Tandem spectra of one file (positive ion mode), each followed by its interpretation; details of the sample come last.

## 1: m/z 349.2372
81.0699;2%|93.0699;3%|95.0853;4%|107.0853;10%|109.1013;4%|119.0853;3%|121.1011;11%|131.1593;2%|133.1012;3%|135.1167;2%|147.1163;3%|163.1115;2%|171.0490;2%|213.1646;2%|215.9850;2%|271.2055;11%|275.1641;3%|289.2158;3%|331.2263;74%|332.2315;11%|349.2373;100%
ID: Ion C21H33O4+, likely [M+H]+ of C21H32O4; structure open. Confidence 0.97. RT = 5.2 min.
Peak assignments: 95.0853 C7H11+; 107.0853 C8H11+; 109.1013 C8H13+; 121.1011 C9H13+; 147.1163 C11H15+; 271.2055 C19H27O+ (C2H6O3 lost); 289.2158 C19H29O2+ (C2H4O2 lost); 331.2263 C21H31O3+ (H2O lost); 349.2373 C21H33O4+ (precursor)
Chance of each structure for C21H32O4 [M+H]+: Alfadolone, CC12CC(=O)C3C(CCC4CC(O)CCC43C)C1CCC2C(=O)CO (0.41); CC(=O)C1(O)CCC2C3CCC4CC(O)CCC4(C)C3C(=O)CC21C (0.06); not listed (0.53)

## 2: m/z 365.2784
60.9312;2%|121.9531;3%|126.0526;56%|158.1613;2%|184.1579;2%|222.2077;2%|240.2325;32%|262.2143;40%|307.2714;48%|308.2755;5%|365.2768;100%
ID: Lauramidopropyl betaine, CCCCCCCCCCCC(=O)NCCC[N+](C)(C)CC(=O)[O-] or a close isomer (C19H38N2O3, [M+Na]+). Confidence 0.94. RT = 4.9 min.
Peak assignments: 126.0526 C4H9NNaO2+; 240.2325 C15H30NO+; 262.2143 C15H29NNaO+; 307.2714 C17H36N2NaO+ (C2H2O2 lost); 365.2768 C19H38N2NaO3+ (precursor)
Chance of each structure for C19H38N2O3 [M+Na]+: Lauramidopropyl betaine, CCCCCCCCCCCC(=O)NCCC[N+](C)(C)CC(=O)[O-] (0.94); not listed (0.06)

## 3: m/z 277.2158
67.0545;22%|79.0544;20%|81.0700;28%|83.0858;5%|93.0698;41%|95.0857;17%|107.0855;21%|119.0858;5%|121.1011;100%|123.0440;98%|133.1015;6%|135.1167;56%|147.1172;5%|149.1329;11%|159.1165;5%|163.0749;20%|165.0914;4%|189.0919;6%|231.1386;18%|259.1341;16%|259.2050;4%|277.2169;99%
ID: Ion formula C18H29O2+; adduct and structure open. Confidence 1.00. RT = 5.1 min.
Peak assignments: 67.0545 C5H7+; 79.0544 C6H7+; 81.0700 C6H9+; 83.0858 C6H11+; 93.0698 C7H9+; 95.0857 C7H11+; 107.0855 C8H11+; 119.0858 C9H11+; 121.1011 C9H13+; 123.0440 C7H7O2+; 133.1015 C10H13+; 135.1167 C10H15+; 147.1172 C11H15+; 149.1329 C11H17+; 159.1165 C12H15+; 163.0749 C10H11O2+; 165.0914 C10H13O2+; 259.2050 C18H27O+ (H2O lost); 277.2169 C18H29O2+ (precursor)

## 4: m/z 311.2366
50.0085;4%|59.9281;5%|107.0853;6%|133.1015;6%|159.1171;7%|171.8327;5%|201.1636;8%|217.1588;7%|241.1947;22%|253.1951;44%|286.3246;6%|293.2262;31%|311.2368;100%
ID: Ion formula C22H31O+; adduct and structure open. Confidence 0.99. RT = 4.5 min.
Peak assignments: 107.0853 C8H11+; 133.1015 C10H13+; 159.1171 C12H15+; 201.1636 C15H21+; 217.1588 C15H21O+ (C7H10 lost); 241.1947 C18H25+ (C4H6O lost); 253.1951 C19H25+ (C3H6O lost); 293.2262 C22H29+ (H2O lost); 311.2368 C22H31O+ (precursor)

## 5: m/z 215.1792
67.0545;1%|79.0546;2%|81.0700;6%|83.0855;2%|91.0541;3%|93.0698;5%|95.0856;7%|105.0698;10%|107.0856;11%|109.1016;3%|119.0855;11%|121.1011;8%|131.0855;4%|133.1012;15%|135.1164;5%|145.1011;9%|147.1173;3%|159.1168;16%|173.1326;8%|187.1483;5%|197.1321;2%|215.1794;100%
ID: Ion formula C16H23+; adduct and structure open. Confidence 1.00. RT = 5.1 min.
Peak assignments: 67.0545 C5H7+; 79.0546 C6H7+; 81.0700 C6H9+; 83.0855 C6H11+; 91.0541 C7H7+; 93.0698 C7H9+; 95.0856 C7H11+; 105.0698 C8H9+; 107.0856 C8H11+; 109.1016 C8H13+; 119.0855 C9H11+ (C7H12 lost); 121.1011 C9H13+ (C7H10 lost); 131.0855 C10H11+ (C6H12 lost); 133.1012 C10H13+ (C6H10 lost); 135.1164 C10H15+ (C6H8 lost); 145.1011 C11H13+ (C5H10 lost); 147.1173 C11H15+ (C5H8 lost); 159.1168 C12H15+ (C4H8 lost); 173.1326 C13H17+ (C3H6 lost); 187.1483 C14H19+ (C2H4 lost); 215.1794 C16H23+ (precursor)

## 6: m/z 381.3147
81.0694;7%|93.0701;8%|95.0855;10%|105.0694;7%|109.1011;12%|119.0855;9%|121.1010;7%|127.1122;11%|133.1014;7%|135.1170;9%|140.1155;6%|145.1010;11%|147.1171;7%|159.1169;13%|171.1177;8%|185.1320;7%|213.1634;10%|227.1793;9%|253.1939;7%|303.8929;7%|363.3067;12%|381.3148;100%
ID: Ion formula C27H41O+; adduct and structure open. Confidence 1.00. RT = 5.1 min.
Peak assignments: 81.0694 C6H9+; 93.0701 C7H9+; 95.0855 C7H11+; 105.0694 C8H9+; 109.1011 C8H13+; 119.0855 C9H11+; 121.1010 C9H13+; 127.1122 C8H15O+; 133.1014 C10H13+; 135.1170 C10H15+; 145.1010 C11H13+; 147.1171 C11H15+; 159.1169 C12H15+; 171.1177 C13H15+; 185.1320 C14H17+; 213.1634 C16H21+; 227.1793 C17H23+; 381.3148 C27H41O+ (precursor)
Chance of each structure for C27H44O3 [M+H-2H2O]+: Secalciferol, C=C1CCC(O)CC1=CC=C1CCCC2(C)C1CCC2C(C)CCC(O)C(C)(C)O (0.30); not listed (0.70)

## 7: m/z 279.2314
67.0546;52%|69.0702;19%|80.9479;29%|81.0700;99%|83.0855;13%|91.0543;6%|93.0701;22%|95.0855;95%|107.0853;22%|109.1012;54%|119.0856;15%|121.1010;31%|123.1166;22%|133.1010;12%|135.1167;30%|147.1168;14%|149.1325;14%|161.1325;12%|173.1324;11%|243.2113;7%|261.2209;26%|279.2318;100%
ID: Ion formula C18H31O2+; adduct and structure open. Class: Fatty Acyls. Confidence 1.00. RT = 5.3 min.
Peak assignments: 67.0546 C5H7+; 69.0702 C5H9+; 81.0700 C6H9+; 83.0855 C6H11+; 91.0543 C7H7+; 93.0701 C7H9+; 95.0855 C7H11+; 107.0853 C8H11+; 109.1012 C8H13+; 119.0856 C9H11+; 121.1010 C9H13+; 123.1166 C9H15+; 133.1010 C10H13+; 135.1167 C10H15+; 147.1168 C11H15+; 149.1325 C11H17+; 161.1325 C12H17+; 243.2113 C18H27+ (2 H2O lost); 261.2209 C18H29O+ (H2O lost); 279.2318 C18H31O2+ (precursor)

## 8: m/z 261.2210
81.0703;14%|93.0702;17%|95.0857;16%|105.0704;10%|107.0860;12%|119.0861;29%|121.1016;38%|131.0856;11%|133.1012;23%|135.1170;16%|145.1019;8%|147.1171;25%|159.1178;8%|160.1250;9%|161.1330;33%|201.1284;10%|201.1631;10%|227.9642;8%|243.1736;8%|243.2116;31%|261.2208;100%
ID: Ion formula C18H29O+; adduct and structure open. Confidence 1.00. RT = 5.3 min.
Peak assignments: 81.0703 C6H9+; 93.0702 C7H9+; 95.0857 C7H11+; 105.0704 C8H9+; 107.0860 C8H11+; 119.0861 C9H11+; 121.1016 C9H13+; 131.0856 C10H11+; 133.1012 C10H13+; 135.1170 C10H15+; 145.1019 C11H13+; 147.1171 C11H15+; 160.1250 C12H16+•; 161.1330 C12H17+; 201.1631 C15H21+ (C3H8O lost); 243.2116 C18H27+ (H2O lost); 261.2208 C18H29O+ (precursor)

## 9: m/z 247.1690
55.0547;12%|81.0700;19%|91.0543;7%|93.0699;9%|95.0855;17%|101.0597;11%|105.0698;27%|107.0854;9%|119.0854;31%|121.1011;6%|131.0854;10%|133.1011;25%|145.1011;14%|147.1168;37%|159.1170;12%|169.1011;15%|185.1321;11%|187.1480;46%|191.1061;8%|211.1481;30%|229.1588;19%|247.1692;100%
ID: Ion formula C16H23O2+; adduct and structure open. Confidence 1.00. RT = 5.1 min.
Peak assignments: 55.0547 C4H7+; 81.0700 C6H9+; 91.0543 C7H7+; 93.0699 C7H9+; 95.0855 C7H11+; 101.0597 C5H9O2+; 105.0698 C8H9+; 107.0854 C8H11+; 119.0854 C9H11+; 121.1011 C9H13+; 131.0854 C10H11+; 133.1011 C10H13+; 145.1011 C11H13+; 147.1168 C11H15+; 159.1170 C12H15+ (C4H8O2 lost); 169.1011 C13H13+ (C3H10O2 lost); 185.1321 C14H17+ (C2H6O2 lost); 187.1480 C14H19+ (C2H4O2 lost); 191.1061 C12H15O2+ (C4H8 lost); 211.1481 C16H19+ (2 H2O lost); 229.1588 C16H21O+ (H2O lost); 247.1692 C16H23O2+ (precursor)

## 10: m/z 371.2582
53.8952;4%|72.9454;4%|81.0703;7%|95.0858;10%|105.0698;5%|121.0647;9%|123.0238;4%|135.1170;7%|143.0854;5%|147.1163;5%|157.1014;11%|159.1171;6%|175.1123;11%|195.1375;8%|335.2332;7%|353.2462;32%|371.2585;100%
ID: Ion formula C24H35O3+; adduct and structure open. Confidence 1.00. RT = 4.9 min.
Peak assignments: 81.0703 C6H9+; 95.0858 C7H11+; 105.0698 C8H9+; 121.0647 C8H9O+; 135.1170 C10H15+; 143.0854 C11H11+; 147.1163 C11H15+; 157.1014 C12H13+; 159.1171 C12H15+; 175.1123 C12H15O+; 195.1375 C12H19O2+; 353.2462 C24H33O2+ (H2O lost); 371.2585 C24H35O3+ (precursor)

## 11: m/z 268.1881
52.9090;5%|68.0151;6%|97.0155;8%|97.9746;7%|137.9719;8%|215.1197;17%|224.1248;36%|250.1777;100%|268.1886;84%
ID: Unassigned. RT = 4.7 min

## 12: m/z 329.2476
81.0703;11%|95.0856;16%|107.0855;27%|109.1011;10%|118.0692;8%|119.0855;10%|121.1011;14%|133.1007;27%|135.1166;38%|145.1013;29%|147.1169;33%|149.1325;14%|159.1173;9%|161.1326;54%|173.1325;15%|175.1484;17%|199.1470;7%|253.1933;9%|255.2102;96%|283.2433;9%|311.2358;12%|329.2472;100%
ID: Ion formula C22H33O2+; adduct and structure open. Class: Steroids and steroid derivatives. Confidence 1.00. RT = 4.5 min.
Peak assignments: 81.0703 C6H9+; 95.0856 C7H11+; 107.0855 C8H11+; 109.1011 C8H13+; 119.0855 C9H11+; 121.1011 C9H13+; 133.1007 C10H13+; 135.1166 C10H15+; 145.1013 C11H13+; 147.1169 C11H15+; 149.1325 C11H17+; 159.1173 C12H15+; 161.1326 C12H17+; 173.1325 C13H17+; 175.1484 C13H19+; 255.2102 C19H27+ (C3H6O2 lost); 311.2358 C22H31O+ (H2O lost); 329.2472 C22H33O2+ (precursor)

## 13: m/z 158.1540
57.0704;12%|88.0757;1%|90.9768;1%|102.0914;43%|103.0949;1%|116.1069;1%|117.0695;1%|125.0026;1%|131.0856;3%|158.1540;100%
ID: Ion C9H20NO+, likely [M+H]+ of C9H19NO; structure open. Confidence 0.98. RT = 4.6 min.
Peak assignments: 57.0704 C4H9+; 102.0914 C5H12NO+ (C4H8 lost); 158.1540 C9H20NO+ (precursor)

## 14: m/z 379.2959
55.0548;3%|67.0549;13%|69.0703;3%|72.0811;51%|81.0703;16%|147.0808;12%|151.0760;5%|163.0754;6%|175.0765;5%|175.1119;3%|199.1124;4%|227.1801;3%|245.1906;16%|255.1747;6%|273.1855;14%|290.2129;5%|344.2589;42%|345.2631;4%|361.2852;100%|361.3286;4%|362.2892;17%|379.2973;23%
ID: Ion C22H39N2O3+, likely [M+H]+ of C22H38N2O3; structure open. Confidence 0.90. RT = 4.6 min.
Peak assignments: 67.0549 C5H7+; 72.0811 C4H10N+; 81.0703 C6H9+; 147.0808 C10H11O+; 151.0760 C9H11O2+; 163.0754 C10H11O2+; 199.1124 C14H15O+; 245.1906 C17H25O+; 344.2589 C22H34NO2+ (H2O + NH3 lost); 361.2852 C22H37N2O2+ (H2O lost); 379.2973 C22H39N2O3+ (precursor)

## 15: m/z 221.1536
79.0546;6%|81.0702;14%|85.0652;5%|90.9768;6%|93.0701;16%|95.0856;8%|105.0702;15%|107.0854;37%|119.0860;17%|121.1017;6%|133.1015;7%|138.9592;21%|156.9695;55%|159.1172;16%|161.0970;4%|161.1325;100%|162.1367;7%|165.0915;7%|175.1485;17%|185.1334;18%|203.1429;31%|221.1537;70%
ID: Ion formula C14H21O2+; adduct and structure open. Confidence 1.00. RT = 5.2 min.
Peak assignments: 79.0546 C6H7+; 81.0702 C6H9+; 85.0652 C5H9O+; 93.0701 C7H9+; 95.0856 C7H11+; 105.0702 C8H9+; 107.0854 C8H11+; 119.0860 C9H11+; 121.1017 C9H13+; 133.1015 C10H13+ (C4H8O2 lost); 159.1172 C12H15+ (C2H6O2 lost); 161.0970 C11H13O+ (C3H8O lost); 161.1325 C12H17+ (C2H4O2 lost); 165.0915 C10H13O2+ (C4H8 lost); 175.1485 C13H19+ (CH2O2 lost); 185.1334 C14H17+ (2 H2O lost); 203.1429 C14H19O+ (H2O lost); 221.1537 C14H21O2+ (precursor)

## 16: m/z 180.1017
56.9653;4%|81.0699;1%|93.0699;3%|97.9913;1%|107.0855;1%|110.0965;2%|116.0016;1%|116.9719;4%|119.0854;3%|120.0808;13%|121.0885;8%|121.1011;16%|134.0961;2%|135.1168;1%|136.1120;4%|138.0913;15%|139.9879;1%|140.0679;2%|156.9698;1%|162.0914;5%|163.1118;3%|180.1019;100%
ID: Ion formula C10H14NO2+; adduct and structure open. Confidence 0.99. RT = 5.1 min.
Peak assignments: 81.0699 C6H9+ (C4H5NO2 lost); 93.0699 C7H9+ (C3H5NO2 lost); 107.0855 C8H11+ (C2H3NO2 lost); 110.0965 C7H12N+ (C3H2O2 lost); 119.0854 C9H11+ (CH3NO2 lost); 120.0808 C8H10N+ (C2H4O2 lost); 121.0885 C8H11N+•; 121.1011 C9H13+ (CHNO2 lost); 134.0961 C9H12N+ (CH2O2 lost); 136.1120 C9H14N+ (CO2 lost); 138.0913 C8H12NO+ (C2H2O lost); 162.0914 C10H12NO+ (H2O lost); 180.1019 C10H14NO2+ (precursor)

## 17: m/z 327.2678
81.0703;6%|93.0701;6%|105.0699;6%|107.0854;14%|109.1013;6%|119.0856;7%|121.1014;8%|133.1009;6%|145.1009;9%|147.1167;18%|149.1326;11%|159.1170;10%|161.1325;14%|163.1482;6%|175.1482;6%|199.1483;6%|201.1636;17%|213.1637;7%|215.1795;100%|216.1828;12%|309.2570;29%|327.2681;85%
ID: Ion formula C23H35O+; adduct and structure open. Confidence 1.00. RT = 5.1 min.
Peak assignments: 81.0703 C6H9+; 93.0701 C7H9+; 105.0699 C8H9+; 107.0854 C8H11+; 109.1013 C8H13+; 119.0856 C9H11+; 121.1014 C9H13+; 133.1009 C10H13+; 145.1009 C11H13+; 147.1167 C11H15+; 149.1326 C11H17+; 159.1170 C12H15+; 161.1325 C12H17+; 163.1482 C12H19+; 175.1482 C13H19+; 199.1483 C15H19+; 201.1636 C15H21+; 213.1637 C16H21+; 215.1795 C16H23+; 309.2570 C23H33+ (H2O lost); 327.2681 C23H35O+ (precursor)
Chance of each structure for C23H34O [M+H]+: C=C1C=CCC23CCC4C(CCC5CC(O)CCC54C)C2CCC13 (0.07); C#CC(C)C1CCC2C3CC=C4CC(O)CCC4(C)C3CCC12C (0.06); CC1CC(O)CC2CCC3=C4CCC5CCCCC5C4=CCC3C12 (0.03); not listed (0.84)

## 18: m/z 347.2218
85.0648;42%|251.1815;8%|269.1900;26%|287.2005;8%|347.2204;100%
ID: Ion C21H31O4+, likely [M+H]+ of C21H30O4; structure open. Confidence 0.92. RT = 5.2 min.
Peak assignments: 85.0648 C5H9O+; 269.1900 C19H25O+ (C2H6O3 lost); 287.2005 C19H27O2+ (C2H4O2 lost); 347.2204 C21H31O4+ (precursor)

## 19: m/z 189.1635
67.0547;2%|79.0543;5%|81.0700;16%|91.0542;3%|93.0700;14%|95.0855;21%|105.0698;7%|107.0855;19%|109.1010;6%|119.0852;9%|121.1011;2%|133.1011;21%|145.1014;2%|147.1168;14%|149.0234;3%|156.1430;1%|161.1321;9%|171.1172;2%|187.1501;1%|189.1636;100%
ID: Ion formula C14H21+; adduct and structure open. Confidence 1.00. RT = 5.2 min.
Peak assignments: 67.0547 C5H7+; 79.0543 C6H7+; 81.0700 C6H9+; 91.0542 C7H7+ (C7H14 lost); 93.0700 C7H9+ (C7H12 lost); 95.0855 C7H11+ (C7H10 lost); 105.0698 C8H9+ (C6H12 lost); 107.0855 C8H11+ (C6H10 lost); 109.1010 C8H13+ (C6H8 lost); 119.0852 C9H11+ (C5H10 lost); 121.1011 C9H13+ (C5H8 lost); 133.1011 C10H13+ (C4H8 lost); 145.1014 C11H13+ (C3H8 lost); 147.1168 C11H15+ (C3H6 lost); 161.1321 C12H17+ (C2H4 lost); 189.1636 C14H21+ (precursor)

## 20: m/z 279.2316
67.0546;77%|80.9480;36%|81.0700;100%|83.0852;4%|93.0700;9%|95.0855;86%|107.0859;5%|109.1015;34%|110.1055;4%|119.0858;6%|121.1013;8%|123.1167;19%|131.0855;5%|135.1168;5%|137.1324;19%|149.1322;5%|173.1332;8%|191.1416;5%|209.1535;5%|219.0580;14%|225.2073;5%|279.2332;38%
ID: Ion formula C18H31O2+; adduct and structure open. Confidence 1.00. RT = 4.8 min.
Peak assignments: 67.0546 C5H7+; 81.0700 C6H9+; 83.0852 C6H11+; 93.0700 C7H9+; 95.0855 C7H11+; 107.0859 C8H11+; 109.1015 C8H13+; 119.0858 C9H11+; 121.1013 C9H13+; 123.1167 C9H15+; 131.0855 C10H11+; 135.1168 C10H15+; 137.1324 C10H17+; 149.1322 C11H17+; 209.1535 C13H21O2+ (C5H10 lost); 279.2332 C18H31O2+ (precursor)

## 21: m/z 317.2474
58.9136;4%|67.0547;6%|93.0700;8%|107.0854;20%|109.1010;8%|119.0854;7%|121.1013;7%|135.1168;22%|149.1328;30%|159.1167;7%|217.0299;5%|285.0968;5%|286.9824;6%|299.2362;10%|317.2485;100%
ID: Ion formula C21H33O2+; adduct and structure open. Confidence 1.00. RT = 5.0 min.
Peak assignments: 67.0547 C5H7+; 93.0700 C7H9+; 107.0854 C8H11+; 109.1010 C8H13+; 119.0854 C9H11+; 121.1013 C9H13+; 135.1168 C10H15+; 149.1328 C11H17+; 159.1167 C12H15+; 299.2362 C21H31O+ (H2O lost); 317.2485 C21H33O2+ (precursor)
Chance of each structure for C21H32O2 [M+H]+: CC(=O)C1=CCC2C3CCC4CC(O)CCC4(C)C3CCC12C (0.23); CC(=O)C1CC(=O)C2C3CCC4CCCCC4(C)C3CCC12C (0.03); not listed (0.74)

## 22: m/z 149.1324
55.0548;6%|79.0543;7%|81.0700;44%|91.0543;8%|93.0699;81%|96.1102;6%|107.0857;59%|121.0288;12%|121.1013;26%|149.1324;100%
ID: Ion formula C11H17+; adduct and structure open. Confidence 1.00. RT = 4.9 min.
Peak assignments: 55.0548 C4H7+ (C7H10 lost); 79.0543 C6H7+ (C5H10 lost); 81.0700 C6H9+ (C5H8 lost); 91.0543 C7H7+ (C4H10 lost); 93.0699 C7H9+ (C4H8 lost); 107.0857 C8H11+ (C3H6 lost); 121.1013 C9H13+ (C2H4 lost); 149.1324 C11H17+ (precursor)

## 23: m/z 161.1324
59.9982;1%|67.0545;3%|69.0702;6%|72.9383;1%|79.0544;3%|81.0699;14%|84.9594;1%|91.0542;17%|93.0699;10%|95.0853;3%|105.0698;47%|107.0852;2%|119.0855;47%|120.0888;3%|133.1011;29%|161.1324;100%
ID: Ion formula C12H17+; adduct and structure open. Confidence 0.99. RT = 5.1 min.
Peak assignments: 67.0545 C5H7+ (C7H10 lost); 69.0702 C5H9+ (C7H8 lost); 79.0544 C6H7+ (C6H10 lost); 81.0699 C6H9+ (C6H8 lost); 91.0542 C7H7+ (C5H10 lost); 93.0699 C7H9+ (C5H8 lost); 95.0853 C7H11+ (C5H6 lost); 105.0698 C8H9+ (C4H8 lost); 107.0852 C8H11+ (C4H6 lost); 119.0855 C9H11+ (C3H6 lost); 133.1011 C10H13+ (C2H4 lost); 161.1324 C12H17+ (precursor)

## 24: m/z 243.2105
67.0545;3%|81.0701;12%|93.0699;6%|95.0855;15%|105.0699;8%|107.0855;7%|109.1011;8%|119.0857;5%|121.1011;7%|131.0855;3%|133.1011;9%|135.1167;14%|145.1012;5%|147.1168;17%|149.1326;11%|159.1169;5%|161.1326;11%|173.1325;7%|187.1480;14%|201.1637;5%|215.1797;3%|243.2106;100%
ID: Ion formula C18H27+; adduct and structure open. Confidence 1.00. RT = 5.1 min.
Peak assignments: 67.0545 C5H7+; 81.0701 C6H9+; 93.0699 C7H9+; 95.0855 C7H11+; 105.0699 C8H9+; 107.0855 C8H11+; 109.1011 C8H13+; 119.0857 C9H11+; 121.1011 C9H13+; 131.0855 C10H11+; 133.1011 C10H13+; 135.1167 C10H15+; 145.1012 C11H13+ (C7H14 lost); 147.1168 C11H15+ (C7H12 lost); 149.1326 C11H17+ (C7H10 lost); 159.1169 C12H15+ (C6H12 lost); 161.1326 C12H17+ (C6H10 lost); 173.1325 C13H17+ (C5H10 lost); 187.1480 C14H19+ (C4H8 lost); 201.1637 C15H21+ (C3H6 lost); 215.1797 C16H23+ (C2H4 lost); 243.2106 C18H27+ (precursor)

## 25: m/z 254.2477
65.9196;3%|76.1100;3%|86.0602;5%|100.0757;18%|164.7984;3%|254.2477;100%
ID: Ion formula C16H32NO+; adduct and structure open. Confidence 0.99. RT = 5.2 min.
Peak assignments: 86.0602 C4H8NO+; 100.0757 C5H10NO+; 254.2477 C16H32NO+ (precursor)

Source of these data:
Organism or sample type: Rattus
Mass spectrometer: Q Exactive
Preparation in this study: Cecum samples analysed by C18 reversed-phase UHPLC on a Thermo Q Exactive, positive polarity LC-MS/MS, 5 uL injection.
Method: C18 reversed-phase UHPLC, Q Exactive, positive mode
Material: cecum
Project: SEED - Rat Cecum
